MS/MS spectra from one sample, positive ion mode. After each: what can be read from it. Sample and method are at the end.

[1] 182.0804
91.0539 [1000] (C7H7+ benzyl/tropylium)
119.0486 [749] (C8H7O+ (loss of CH5NO2))
136.0752 [641] (C8H10NO+ tyrosine immonium)
123.0435 [596] (C7H7O2+ (loss of C2H5NO))
95.0493 [490] (C6H7O+ from *c1ccc(O)cc1)
107.0488 [232]
118.0642 [109] (C8H8N+ (loss of CH2O2 + H2O))
92.0578 [107]
120.0523 [87]
147.0421 [85]
105.0450 [84]
84.0794 [58]
137.0785 [52]
103.0542 [49] (C8H7+ (loss of CH5NO3))
124.0445 [40]
117.0554 [33]
Putatively Tyrosine (C9H11NO3, [M+H]+): c1cc(O)ccc1CC(N)C(=O)O Stereochemistry is not determined. (Carboxylic acids and derivatives). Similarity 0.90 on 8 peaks. Elutes at 0.3 min.

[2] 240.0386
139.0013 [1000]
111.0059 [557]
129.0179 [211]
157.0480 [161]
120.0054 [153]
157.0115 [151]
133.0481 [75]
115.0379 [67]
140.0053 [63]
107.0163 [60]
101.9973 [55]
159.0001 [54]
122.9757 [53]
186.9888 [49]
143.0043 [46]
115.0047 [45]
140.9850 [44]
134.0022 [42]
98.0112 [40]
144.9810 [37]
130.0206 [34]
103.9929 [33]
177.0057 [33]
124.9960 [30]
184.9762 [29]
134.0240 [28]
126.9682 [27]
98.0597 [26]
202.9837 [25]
No confident match or formula. Elutes at 0.9 min.

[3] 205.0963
146.0588 [1000] (C9H8NO+ (loss of C2H5NO))
118.0641 [995] (C8H8N+ from *c1c[nH]c2ccccc12)
144.0791 [526] (C10H10N+ (loss of CH3NO2))
143.0715 [524] (C10H9N+•)
132.0799 [326] (C9H10N+ from *Cc1c[nH]c2ccccc12)
115.0534 [278] (C9H7+ (loss of C2H6N2O2))
142.0648 [257] (C10H8N+ (loss of CH5NO2))
130.0646 [249] (C9H8N+ indolylmethyl (quinolinium))
188.0692 [174] (C11H10NO2+ (loss of NH3))
170.0587 [171] (C11H8NO+ (loss of H2O + NH3))
159.0900 [136] (C10H11N2+ tryptophan immonium)
117.0577 [105] (C8H7N+•)
147.0623 [98]
119.0671 [93]
91.0540 [81] (C7H7+)
192.0401 [67]
164.0467 [60]
163.0376 [47]
149.0208 [45]
145.0821 [40]
144.0448 [31]
189.0727 [30]
155.0598 [30]
133.0829 [29]
160.0740 [27]
171.0621 [26]
105.0688 [25]
116.0586 [25]
163.0768 [21]
121.0660 [20]
151.0736 [20]
Neutral formula C11H12N2O2 ([M+H]+); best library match Tryptophan, SMILES NC(Cc1c[nH]c2ccccc12)C(=O)O. (Indoles and derivatives). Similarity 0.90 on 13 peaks. Elutes at 0.9 min.

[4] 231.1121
158.0954 [1000] (C11H12N+ (loss of C2H3NO2))
143.0722 [510] (C10H9N+•)
168.0799 [254] (C12H10N+ (loss of CH5NO2))
130.0641 [158] (C9H8N+ indolylmethyl (quinolinium))
157.0877 [122] (C11H11N+•)
154.0635 [120] (C11H8N+ (loss of C2H7NO2))
156.0792 [115] (C11H10N+ (loss of C2H5NO2))
144.0781 [109]
146.0596 [91] (C9H8NO+ (loss of C4H7NO))
159.0993 [77]
169.0862 [63]
118.0636 [43] (C8H8N+)
117.0579 [36]
167.0713 [35]
188.0684 [31]
214.0861 [29] (C13H12NO2+ (loss of NH3))
142.0641 [24] (C10H8N+ (loss of C3H7NO2))
Neutral formula C13H14N2O2 ([M+H]+); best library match Tetrahydroharman-3-carboxylic acid, SMILES CC1NC(C(=O)O)Cc2c1[nH]c1ccccc21. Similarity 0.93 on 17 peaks. Elutes at 1.9 min.

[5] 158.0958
143.0722 [1000] (C10H9N+•)
158.0960 [215] (C11H12N+ (precursor))
115.0539 [118] (C9H7+ (loss of C2H5N))
142.0658 [95]
144.0710 [87]
117.0573 [74]
116.0566 [52]
130.0681 [52]
156.0800 [43]
Composition C11H12N+; not identified further. May be an in-source fragment. Estimated probability 1.00. Elutes at 1.9 min.

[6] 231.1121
158.0958 [1000] (C11H12N+ (loss of C2H3NO2))
143.0719 [487] (C10H9N+•)
168.0793 [299] (C12H10N+ (loss of CH5NO2))
130.0641 [182] (C9H8N+ indolylmethyl (quinolinium))
144.0782 [149]
156.0800 [136] (C11H10N+ (loss of C2H5NO2))
154.0650 [107] (C11H8N+ (loss of C2H7NO2))
146.0595 [103] (C9H8NO+ (loss of C4H7NO))
157.0872 [97]
159.0988 [68]
169.0849 [58]
167.0701 [56]
155.0688 [40]
188.0677 [36]
118.0660 [32]
196.0708 [29]
117.0574 [26]
129.0702 [24]
214.0866 [24] (C13H12NO2+ (loss of NH3))
131.0662 [22]
115.0540 [20]
Putatively Tetrahydroharman-3-carboxylic acid (C13H14N2O2, [M+H]+): CC1NC(C(=O)O)Cc2c1[nH]c1ccccc21. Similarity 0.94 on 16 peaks. Elutes at 2.6 min.

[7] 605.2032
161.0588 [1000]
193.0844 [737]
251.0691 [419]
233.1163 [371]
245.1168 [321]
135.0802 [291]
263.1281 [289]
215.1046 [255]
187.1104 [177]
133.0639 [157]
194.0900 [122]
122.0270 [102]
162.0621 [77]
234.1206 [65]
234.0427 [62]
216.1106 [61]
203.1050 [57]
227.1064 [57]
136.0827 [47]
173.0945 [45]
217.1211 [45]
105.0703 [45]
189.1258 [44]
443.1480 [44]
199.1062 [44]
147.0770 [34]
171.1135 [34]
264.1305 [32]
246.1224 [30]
No annotation. Elutes at 3.2 min.

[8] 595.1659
325.0706 [1000] (C18H13O6+)
379.0787 [822]
337.0709 [668] (C19H13O6+)
457.1126 [558] (C23H21O10+)
439.1031 [504] (C16H23O14+)
355.0793 [500] (C19H15O7+)
391.0796 [421]
409.0924 [360]
427.1036 [354] (C15H23O14+)
403.0826 [334] (C16H19O12+)
421.0907 [321]
349.0695 [308]
481.1104 [271] (C25H21O10+)
307.0578 [189] (C18H11O5+)
295.0580 [178] (C17H11O5+)
475.1154 [171]
458.1115 [154]
541.1312 [147] (C27H25O12+ (loss of 3 H2O))
559.1440 [133] (C27H27O13+ (loss of 2 H2O))
463.1062 [129] (C18H23O14+)
365.1007 [128] (C21H17O6+)
356.0841 [121]
499.1258 [118]
523.1278 [116]
380.0805 [114]
351.0806 [112]
410.0958 [106]
511.1213 [105] (C26H23O11+ (loss of CH8O4))
361.0714 [105]
375.0888 [102] (C15H19O11+)
422.0952 [96]
393.0981 [92]
326.0745 [87]
440.1071 [85]
392.0843 [82]
577.1530 [78] (C27H29O14+ (loss of H2O))
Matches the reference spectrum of Vicenin 2. Formula C27H30O15, ion [M+H]+, structure O=c1cc(-c2ccc(O)cc2)oc2c(C3OC(CO)C(O)C(O)C3O)c(O)c(C3OC(CO)C(O)C(O)C3O)c(O)c12. Could also be 5,7-dihydroxy-3-(4-hydroxyphenyl)-6,8-bis[3,4,5-trihydroxy-6-(hydroxymethyl)oxan-2-yl]chromen-4-one (O=c1c(-c2ccc(O)cc2)coc2c(C3OC(CO)C(O)C(O)C3O)c(O)c(C3OC(CO)C(O)C(O)C3O)c(O)c12). Compound class: Flavonoids. Elutes at 3.3 min.

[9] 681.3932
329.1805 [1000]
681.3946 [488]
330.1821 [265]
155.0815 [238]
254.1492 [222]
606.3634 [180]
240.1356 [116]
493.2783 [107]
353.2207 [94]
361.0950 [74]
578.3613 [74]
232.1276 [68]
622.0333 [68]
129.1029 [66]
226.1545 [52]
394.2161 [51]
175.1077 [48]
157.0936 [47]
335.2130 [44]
No confident match or formula. Elutes at 3.6 min.

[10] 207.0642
192.0408 [1000] (C10H8O4+•)
207.0636 [890] (C11H11O4+ (precursor))
164.0458 [808] (C9H8O3+•)
149.0221 [757] (C8H5O3+ (loss of C3H6O))
163.0380 [538] (C9H7O3+ (loss of C2H4O))
121.0637 [345] (C8H9O+ (loss of C3H2O3))
151.0743 [258] (C9H11O2+ (loss of C2O2))
148.0513 [213] (C9H8O2+•)
191.0330 [177] (C10H7O4+ (loss of CH4))
163.0739 [154] (C10H11O2+ (loss of CO2))
91.0540 [151]
134.0351 [133] (C8H6O2+•)
146.0351 [129] (C9H6O2+•)
121.0261 [106]
135.0433 [104] (C8H7O2+ (loss of C3H4O2))
133.0279 [97] (C8H5O2+ (loss of C3H6O2))
162.0306 [81]
193.0442 [77]
106.0421 [68]
136.0479 [57]
149.0683 [54]
150.0250 [51]
133.0642 [45] (C9H9O+ (loss of C2H2O3))
107.0484 [44] (C7H7O+)
118.0406 [44]
78.0458 [43]
119.0471 [42]
147.0440 [39] (C9H7O2+ (loss of C2H4O2))
122.0675 [35]
120.0546 [32]
103.0515 [29]
165.0484 [25]
122.0332 [24]
179.0638 [21]
Neutral formula C11H10O4 ([M+H]+); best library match Citropten, SMILES COc1cc(OC)c2ccc(=O)oc2c1. Elutes at 5.1 min.

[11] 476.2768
335.2574 [1000] (C21H35O3+)
336.2598 [250]
95.0859 [109] (C7H11+)
121.0994 [78]
109.0995 [74]
304.2611 [72] (C20H34NO+)
135.1140 [59]
337.2706 [56] (C21H37O3+)
93.0690 [55] (C7H9+)
81.0689 [46] (C6H9+)
107.0842 [43] (C8H11+)
147.1183 [41]
119.0851 [39]
149.1316 [37]
305.2670 [31]
123.1137 [30]
105.0703 [29]
261.2226 [26]
161.1319 [25]
131.0838 [25]
Level 3: LPE 18:3 | C23H42NO7P | [M+H]+. Elutes at 6.4 min.

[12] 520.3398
184.0724 [1000] (C5H15NO4P+)
104.1064 [211] (C5H14NO+)
520.3398 [171] (C26H51NO7P+ (precursor))
124.9990 [72] (C2H6O4P+)
185.0754 [63]
86.0963 [51] (C5H12N+)
502.3293 [40]
337.2737 [31]
258.1085 [27]
Level 3: LPC 18:2 | C26H50NO7P | [M+H]+. Elutes at 6.8 min.

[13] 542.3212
483.2488 [1000] (C23H41NaO7P+ (loss of C3H9N))
104.1063 [363] (C5H14NO+)
484.2499 [219]
146.9808 [203] (C2H5NaO4P+)
337.2743 [175]
542.3218 [161] (C26H50NNaO7P+ (precursor))
485.2572 [78]
86.0967 [48] (C5H12N+)
338.2747 [43]
502.3311 [39]
439.2190 [32]
502.2687 [29]
473.1980 [25]
337.2097 [23]
184.0738 [21]
C26H50NNaO7P+; most likely C26H50NO7P as [M+Na]+. No structure assigned. Likely class: Glycerophospholipids. Estimated probability 0.99. Elutes at 6.8 min.

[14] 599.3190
339.2878 [1000] (C21H39O3+)
340.2926 [303]
155.0094 [160] (C3H8O5P+)
335.0723 [57] (C9H20O11P+)
341.2954 [53]
261.0306 [50]
265.2483 [50]
C27H52O12P+; most likely C27H51O12P as [M+H]+. No structure assigned. Likely class: Glycerophospholipids. Estimated probability 0.98. Elutes at 6.9 min.

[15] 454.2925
313.2729 [1000] (C19H37O3+)
314.2765 [210]
282.2790 [182] (C18H36NO+)
283.2810 [42]
98.9830 [37]
155.0081 [33]
239.2366 [32]
85.1007 [21]
Fragments are those of a lysophosphatidylethanolamine. Mass fits LPE 16:0, C21H44NO7P, as [M+H]+. Branching and the place of the chain on the backbone are not determined. Elutes at 7.0 min.

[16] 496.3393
184.0722 [1000] (C5H15NO4P+)
104.1067 [197] (C5H14NO+)
496.3397 [191] (C24H51NO7P+ (precursor))
124.9990 [66] (C2H6O4P+)
185.0753 [58]
313.2725 [55] (C19H37O3+)
478.3285 [45] (C24H49NO6P+ (loss of H2O))
86.0968 [35]
258.1092 [33]
Fragments are those of a lysophosphatidylcholine. Mass fits LPC 16:0, C24H50NO7P, as [M+H]+. Elutes at 7.0 min.

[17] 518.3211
459.2481 [1000] (C21H41NaO7P+ (loss of C3H9N))
460.2518 [261]
104.1067 [244] (C5H14NO+)
313.2730 [164] (C19H37O3+)
146.9811 [156] (C2H5NaO4P+)
518.3227 [138] (C24H50NNaO7P+ (precursor))
314.2764 [68]
184.0710 [51]
86.0977 [47]
478.3281 [45]
461.2539 [30]
479.3418 [21]
Tentative: LPC 16:0 (C24H50NO7P, [M+Na]+). The spectrum gives chain length, not branching or attachment site. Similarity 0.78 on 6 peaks. Elutes at 7.0 min.

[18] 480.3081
339.2886 [1000] (C21H39O3+)
340.2917 [248]
308.2946 [200] (C20H38NO+)
309.2925 [39]
341.2944 [33]
155.0087 [31]
265.2509 [27]
83.0857 [25]
173.0197 [23]
LPE 18:1, C23H46NO7P, [M+H]+; lysophosphatidylethanolamine by its class-specific fragments. Double-bond position and branching are not determined. Elutes at 7.1 min.

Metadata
Source given for the study: food metagenome
Instrument: maXis
Method: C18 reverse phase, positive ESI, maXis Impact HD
Extract: ethanol-water
Material: food
Project: GFOP - Food - Plate1-26;28
